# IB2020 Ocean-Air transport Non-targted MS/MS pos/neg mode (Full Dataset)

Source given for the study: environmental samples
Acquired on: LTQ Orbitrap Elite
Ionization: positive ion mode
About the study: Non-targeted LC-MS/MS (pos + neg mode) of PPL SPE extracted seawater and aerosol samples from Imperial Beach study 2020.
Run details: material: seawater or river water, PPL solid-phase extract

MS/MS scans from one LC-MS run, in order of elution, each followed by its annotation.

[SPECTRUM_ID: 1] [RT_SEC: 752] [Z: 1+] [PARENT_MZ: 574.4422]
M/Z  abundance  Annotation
574.440  100  C33H61NNaO5+ (precursor)
334.233  28  C18H33NNaO3+
335.236  5
348.249  2  C19H35NNaO3+
Ion C33H61NNaO5+, likely [M+Na]+ of C33H61NO5; structure open. Class: Carboxylic acids and derivatives.
Possible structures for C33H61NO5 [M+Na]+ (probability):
- CC(C)CCCCCCCC=CCCC(=O)OC(CCCCCCCCCCC(C)C)CC(=O)NCC(=O)O: 0.24
- 2-[8-[(Z)-pentadec-9-enoyl]oxyhexadecanoylamino]acetic acid, CCCCCC=CCCCCCCCC(=O)OC(CCCCCCCC)CCCCCCC(=O)NCC(=O)O: 0.13
- other: 0.63

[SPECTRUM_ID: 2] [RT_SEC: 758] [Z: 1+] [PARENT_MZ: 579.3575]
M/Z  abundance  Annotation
327.076  100  C18H16O4P+
453.215  55  C27H34O4P+
579.354  13  C36H52O4P+ (precursor)
71.085  8  C5H11+
85.100  5  C6H13+
Ion C36H52O4P+, likely [M+H]+ of C36H51O4P; structure open.
Possible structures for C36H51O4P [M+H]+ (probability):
- bis(4-nonylphenyl) phenyl phosphate, CCCCCCCCCc1ccc(OP(=O)(Oc2ccccc2)Oc2ccc(CCCCCCCCC)cc2)cc1: 0.05
- bis(2-nonylphenyl) phenyl phosphate, CCCCCCCCCc1ccccc1OP(=O)(Oc1ccccc1)Oc1ccccc1CCCCCCCCC: 0.05
- other: 0.90

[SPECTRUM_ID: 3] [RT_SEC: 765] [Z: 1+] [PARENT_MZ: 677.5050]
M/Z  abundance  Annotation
677.503  100  C37H70N2NaO7+ (precursor)
435.280  42  C22H40N2NaO5+
590.472  11  C34H65NNaO5+
449.295  7  C23H42N2NaO5+
659.492  5  C37H68N2NaO6+
436.282  4
128.031  3  C3H7NNaO3+
429.313  3
348.248  2  C19H35NNaO3+
Ion C37H70N2NaO7+, likely [M+Na]+ of C37H70N2O7; structure open.
Possible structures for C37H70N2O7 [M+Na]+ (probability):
- CC(C)CCCCCCCCCCCC(=O)OC(CCCCCCCCCCCC(C)C)CC(=O)NCC(=O)NC(CO)C(=O)O: 0.48
- NAGlySer 15:0/17:0, CCCCCCCCCCCCCCC(=O)OC(CCCCCCCC)CCCCCCCC(=O)NCC(=O)NC(CO)C(=O)O: 0.07
- CCCC(C)CCCCCCCCCC(CC(=O)NCC(=O)NC(CO)C(=O)O)OC(=O)CCCCCCCCCCCC(C)C: 0.05
- other: 0.40

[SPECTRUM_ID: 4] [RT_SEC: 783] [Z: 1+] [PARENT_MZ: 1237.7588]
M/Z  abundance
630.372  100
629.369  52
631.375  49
Unknown.

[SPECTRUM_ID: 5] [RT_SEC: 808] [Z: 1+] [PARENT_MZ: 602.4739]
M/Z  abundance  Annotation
602.472  100  C35H65NNaO5+ (precursor)
362.265  33  C20H37NNaO3+
363.268  5
348.249  3  C19H35NNaO3+
Ion C35H65NNaO5+, likely [M+Na]+ of C35H65NO5; structure open.
Possible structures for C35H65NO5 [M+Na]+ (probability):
- COC(=O)CNC(=O)CC(CCCCCCCCCCCC(C)C)OC(=O)CCC=CCCCCCCCC(C)C: 0.13
- 2-[9-[(Z)-pentadec-9-enoyl]oxyoctadecanoylamino]acetic acid, CCCCCC=CCCCCCCCC(=O)OC(CCCCCCCCC)CCCCCCCC(=O)NCC(=O)O: 0.12
- CC(C)CCCCCCCC=CCCC(=O)OC(CCCCCCCCCCCCC(C)C)CC(=O)NCC(=O)O (in silico): 0.07
- other: 0.68

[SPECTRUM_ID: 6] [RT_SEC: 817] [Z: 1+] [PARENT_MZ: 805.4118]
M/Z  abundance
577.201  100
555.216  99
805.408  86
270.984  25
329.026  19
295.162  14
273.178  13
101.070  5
No confident match or formula.

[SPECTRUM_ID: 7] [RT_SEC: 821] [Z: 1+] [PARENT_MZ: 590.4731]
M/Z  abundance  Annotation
590.472  100  C34H65NNaO5+ (precursor)
348.249  21  C19H35NNaO3+
349.252  3
362.264  3  C20H37NNaO3+
Ion C34H65NNaO5+, likely [M+Na]+ of C34H65NO5; structure open.
Possible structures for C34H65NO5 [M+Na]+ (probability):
- CC(C)CCCCCCCCCCCC(=O)OC(CCCCCCCCCCCC(C)C)CC(=O)NCC(=O)O: 0.30
- NAGly 15:0/17:0, CCCCCCCCCCCCCCC(=O)OC(CCCCCCCC)CCCCCCCC(=O)NCC(=O)O: 0.19
- CCCCCCCCCCCCCCC(CC(=O)NCC(=O)O)OC(=O)CCCCCCCCCCCC(C)C: 0.06
- other: 0.45

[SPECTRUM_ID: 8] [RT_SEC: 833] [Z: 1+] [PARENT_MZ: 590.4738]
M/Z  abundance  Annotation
590.472  100  C34H65NNaO5+ (precursor)
348.249  26  C19H35NNaO3+
349.252  5
362.264  1  C20H37NNaO3+
Ion C34H65NNaO5+, likely [M+Na]+ of C34H65NO5; structure open. Class: Carboxylic acids and derivatives.
Possible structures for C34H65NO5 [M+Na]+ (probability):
- CC(C)CCCCCCCCCCCC(=O)OC(CCCCCCCCCCCC(C)C)CC(=O)NCC(=O)O: 0.30
- NAGly 15:0/17:0, CCCCCCCCCCCCCCC(=O)OC(CCCCCCCC)CCCCCCCC(=O)NCC(=O)O: 0.19
- CCCCCCCCCCCCCCC(CC(=O)NCC(=O)O)OC(=O)CCCCCCCCCCCC(C)C: 0.06
- other: 0.45

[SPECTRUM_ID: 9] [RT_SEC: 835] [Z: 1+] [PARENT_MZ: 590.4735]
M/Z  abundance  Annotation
590.472  100  C34H65NNaO5+ (precursor)
348.249  26  C19H35NNaO3+
349.252  4
362.265  2
Ion C34H65NNaO5+, likely [M+Na]+ of C34H65NO5; structure open.
Possible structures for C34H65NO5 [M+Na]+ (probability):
- CC(C)CCCCCCCCCCCC(=O)OC(CCCCCCCCCCCC(C)C)CC(=O)NCC(=O)O: 0.30
- NAGly 15:0/17:0, CCCCCCCCCCCCCCC(=O)OC(CCCCCCCC)CCCCCCCC(=O)NCC(=O)O: 0.19
- CCCCCCCCCCCCCCC(CC(=O)NCC(=O)O)OC(=O)CCCCCCCCCCCC(C)C: 0.06
- other: 0.45

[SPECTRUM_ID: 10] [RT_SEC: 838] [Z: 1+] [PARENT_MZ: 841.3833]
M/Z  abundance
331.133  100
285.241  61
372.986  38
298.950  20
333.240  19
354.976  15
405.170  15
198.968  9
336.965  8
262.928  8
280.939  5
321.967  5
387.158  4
Unassigned.

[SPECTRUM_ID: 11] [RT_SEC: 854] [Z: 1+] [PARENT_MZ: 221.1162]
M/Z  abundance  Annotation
221.115  100  C13H17O3+ (precursor)
165.053  36  C9H9O3+
179.105  26  C11H15O2+
203.105  14  C13H15O2+
161.095  7  C11H13O+
175.111  6  C12H15O+
203.069  4
193.122  4  C12H17O2+
137.059  4  C8H9O2+
147.117  3  C11H15+
133.100  2  C10H13+
189.091  2  C12H13O2+
120.980  2
193.084  2  C11H13O3+
121.065  2  C8H9O+
161.059  2  C10H9O2+
179.069  2  C10H11O3+
143.104  2
147.079  1  C10H11O+
165.089  1
Composition C13H17O3+; not identified further.

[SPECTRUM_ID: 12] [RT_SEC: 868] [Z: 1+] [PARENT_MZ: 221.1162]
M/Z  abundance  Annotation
221.115  100  C13H17O3+ (precursor)
165.054  37  C9H9O3+
179.105  33  C11H15O2+
203.105  10  C13H15O2+
175.111  6  C12H15O+
161.095  6  C11H13O+
137.059  5  C8H9O2+
193.121  4  C12H17O2+
203.069  3
147.079  3  C10H11O+
161.059  3  C10H9O2+
147.116  2  C11H15+
189.053  2
175.075  2  C11H11O2+
203.142  2
189.091  2  C12H13O2+
121.064  2  C8H9O+
133.101  2  C10H13+
193.085  2  C11H13O3+
175.147  2
151.074  2  C9H11O2+
179.069  2  C10H11O3+
119.085  2  C9H11+
Composition C13H17O3+; not identified further.

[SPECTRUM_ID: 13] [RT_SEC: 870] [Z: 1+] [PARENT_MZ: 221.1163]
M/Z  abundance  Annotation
221.115  100  C13H17O3+ (precursor)
165.053  39  C9H9O3+
179.105  28  C11H15O2+
203.105  10  C13H15O2+
161.095  7  C11H13O+
175.110  5  C12H15O+
193.120  4
161.058  4  C10H9O2+
137.058  3  C8H9O2+
193.085  2  C11H13O3+
147.079  2  C10H11O+
175.073  2
161.131  2
133.063  2  C9H9O+
147.115  2  C11H15+
163.074  2  C10H11O2+
203.068  2
Composition C13H17O3+; not identified further.

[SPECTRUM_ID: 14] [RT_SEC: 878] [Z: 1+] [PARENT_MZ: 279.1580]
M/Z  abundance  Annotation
279.158  100  C16H23O4+ (precursor)
219.137  49  C14H19O2+
219.100  40  C13H15O3+
261.148  32  C16H21O3+
191.105  27  C12H15O2+
196.089  27
251.077  26
205.084  25  C12H13O3+
173.095  23  C12H13O+
247.168  21
95.085  19  C7H11+
159.079  19  C11H11O+
233.151  18  C15H21O2+
233.116  18  C14H17O3+
223.133  16
125.976  15
Composition C16H23O4+; not identified further.

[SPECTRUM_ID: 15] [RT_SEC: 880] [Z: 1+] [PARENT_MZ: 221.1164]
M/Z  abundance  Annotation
221.115  100  C13H17O3+ (precursor)
165.054  35  C9H9O3+
179.105  29  C11H15O2+
203.105  12  C13H15O2+
161.095  7  C11H13O+
175.111  6  C12H15O+
193.121  4  C12H17O2+
137.059  3  C8H9O2+
203.069  3
193.085  3  C11H13O3+
161.058  2  C10H9O2+
203.142  2
147.080  2  C10H11O+
189.089  2  C12H13O2+
133.101  2  C10H13+
175.074  2  C11H11O2+
189.053  2
161.132  1
147.116  1  C11H15+
Composition C13H17O3+; not identified further.

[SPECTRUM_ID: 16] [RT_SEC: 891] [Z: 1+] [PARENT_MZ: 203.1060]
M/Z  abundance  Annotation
203.106  100  C13H15O2+ (precursor)
161.095  28  C11H13O+
175.111  9  C12H15O+
175.073  4  C11H11O2+
185.095  4  C13H13O+
157.101  3  C12H13+
143.085  2  C11H11+
119.085  1  C9H11+
147.079  1  C10H11O+
Composition C13H15O2+; not identified further.

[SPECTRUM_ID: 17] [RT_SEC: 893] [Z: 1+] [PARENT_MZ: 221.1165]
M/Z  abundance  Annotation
221.115  100  C13H17O3+ (precursor)
165.053  37  C9H9O3+
179.105  28  C11H15O2+
203.105  9  C13H15O2+
161.095  7  C11H13O+
175.110  5  C12H15O+
193.121  5  C12H17O2+
203.069  4
161.059  3  C10H9O2+
193.084  2  C11H13O3+
147.079  2  C10H11O+
133.100  2  C10H13+
137.059  2  C8H9O2+
175.075  2  C11H11O2+
203.142  2
189.054  2
161.132  2
147.116  2  C11H15+
165.090  2  C10H13O2+
119.084  2  C9H11+
Composition C13H17O3+; not identified further.

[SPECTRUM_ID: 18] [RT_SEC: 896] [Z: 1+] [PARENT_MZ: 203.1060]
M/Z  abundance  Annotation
203.105  100  C13H15O2+ (precursor)
161.095  27  C11H13O+
175.110  11  C12H15O+
185.094  4  C13H13O+
157.100  4  C12H13+
175.074  3  C11H11O2+
159.115  2  C12H15+
147.079  2  C10H11O+
147.115  2  C11H15+
119.084  2  C9H11+
133.100  1  C10H13+
143.084  1  C11H11+
161.059  1  C10H9O2+
185.058  1
Composition C13H15O2+; not identified further.

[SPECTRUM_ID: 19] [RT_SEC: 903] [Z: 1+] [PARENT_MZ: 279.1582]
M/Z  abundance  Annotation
279.159  100  C16H23O4+ (precursor)
219.100  57  C13H15O3+
233.116  53  C14H17O3+
261.148  46
191.106  39  C12H15O2+
205.086  33  C12H13O3+
261.112  33
243.137  27  C16H19O2+
247.096  27
205.122  25
219.137  23  C14H19O2+
107.085  23  C8H11+
223.134  21
237.127  20
201.090  19  C13H13O2+
149.023  16  C8H5O3+
135.080  16  C9H11O+
264.863  15
215.143  15
217.841  14
277.333  14
249.199  13
53.048  13
59.998  12
Composition C16H23O4+; not identified further.

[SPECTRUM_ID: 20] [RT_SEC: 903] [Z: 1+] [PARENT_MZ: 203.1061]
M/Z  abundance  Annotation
203.105  100  C13H15O2+ (precursor)
161.095  30  C11H13O+
175.110  9  C12H15O+
157.100  3  C12H13+
175.074  3  C11H11O2+
185.096  2  C13H13O+
161.059  2  C10H9O2+
143.085  2  C11H11+
185.059  2
133.101  1  C10H13+
147.116  1  C11H15+
Composition C13H15O2+; not identified further.

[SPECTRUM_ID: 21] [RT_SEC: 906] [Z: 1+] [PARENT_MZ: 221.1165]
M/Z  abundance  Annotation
221.115  100  C13H17O3+ (precursor)
165.054  40  C9H9O3+
179.105  32  C11H15O2+
203.105  9  C13H15O2+
193.121  5  C12H17O2+
175.110  5  C12H15O+
161.095  5  C11H13O+
137.059  3  C8H9O2+
203.070  3
193.085  2  C11H13O3+
161.060  2  C10H9O2+
175.075  2
133.101  2  C10H13+
203.142  2
161.132  2
133.064  2  C9H9O+
147.116  2  C11H15+
175.148  2
151.075  2  C9H11O2+
57.070  2  C4H9+
179.070  2  C10H11O3+
Composition C13H17O3+; not identified further.

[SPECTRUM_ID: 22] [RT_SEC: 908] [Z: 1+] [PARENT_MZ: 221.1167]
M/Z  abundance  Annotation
221.115  100  C13H17O3+ (precursor)
165.054  39  C9H9O3+
179.106  30  C11H15O2+
203.105  9  C13H15O2+
175.111  6  C12H15O+
161.095  6  C11H13O+
193.121  4  C12H17O2+
137.059  3  C8H9O2+
203.069  3
133.100  2  C10H13+
161.058  2  C10H9O2+
175.074  2  C11H11O2+
193.084  2  C11H13O3+
175.146  2
161.131  2
Composition C13H17O3+; not identified further.
